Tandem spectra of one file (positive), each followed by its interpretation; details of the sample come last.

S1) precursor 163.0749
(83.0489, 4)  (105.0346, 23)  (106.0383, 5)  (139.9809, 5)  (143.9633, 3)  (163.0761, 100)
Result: Peaks explained: 105.0346 C7H5O+, 83.0489 C5H7O+. Ion formula C10H11O2+; adduct and structure open. May be an in-source fragment. Eluted at 2.0 min.

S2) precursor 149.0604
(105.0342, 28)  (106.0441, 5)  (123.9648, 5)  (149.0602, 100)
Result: Ion formula C9H9O2+; adduct and structure open. May be an in-source fragment. Eluted at 2.5 min.

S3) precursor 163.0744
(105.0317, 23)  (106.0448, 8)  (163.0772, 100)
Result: Ion formula C10H11O2+; adduct and structure open. Eluted at 2.6 min.
Possible structures for C10H10O2 [M+H]+ (probability): Benzoylacetone, CC(=O)CC(=O)c1ccccc1: 0.23; Allyl benzoate, C=CCOC(=O)c1ccccc1: 0.18; something else: 0.59

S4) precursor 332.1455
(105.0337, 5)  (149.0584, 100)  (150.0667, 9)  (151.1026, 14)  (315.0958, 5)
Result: Best structure, with high confidence: Diethylene glycol dibenzoate, O=C(OCCOCCOC(=O)c1ccccc1)c1ccccc1 (C18H18O5, [M+NH4]+). Likely class: Benzene and substituted derivatives. Eluted at 5.9 min.
Possible structures for C18H18O5 [M+NH4]+ (probability): Diethylene glycol dibenzoate, O=C(OCCOCCOC(=O)c1ccccc1)c1ccccc1: 0.95; something else: 0.05

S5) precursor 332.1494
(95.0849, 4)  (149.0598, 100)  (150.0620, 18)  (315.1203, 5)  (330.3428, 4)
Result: Peaks explained: 315.1203 C18H19O5+, 149.0598 C9H9O2+, 95.0849 C7H11+. Best structure, with high confidence: Diethylene glycol dibenzoate, O=C(OCCOCCOC(=O)c1ccccc1)c1ccccc1 (C18H18O5, [M+NH4]+). Eluted at 6.0 min.
Possible structures for C18H18O5 [M+NH4]+ (probability): Diethylene glycol dibenzoate, O=C(OCCOCCOC(=O)c1ccccc1)c1ccccc1: 0.95; something else: 0.05

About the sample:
Instrument: maXis
Study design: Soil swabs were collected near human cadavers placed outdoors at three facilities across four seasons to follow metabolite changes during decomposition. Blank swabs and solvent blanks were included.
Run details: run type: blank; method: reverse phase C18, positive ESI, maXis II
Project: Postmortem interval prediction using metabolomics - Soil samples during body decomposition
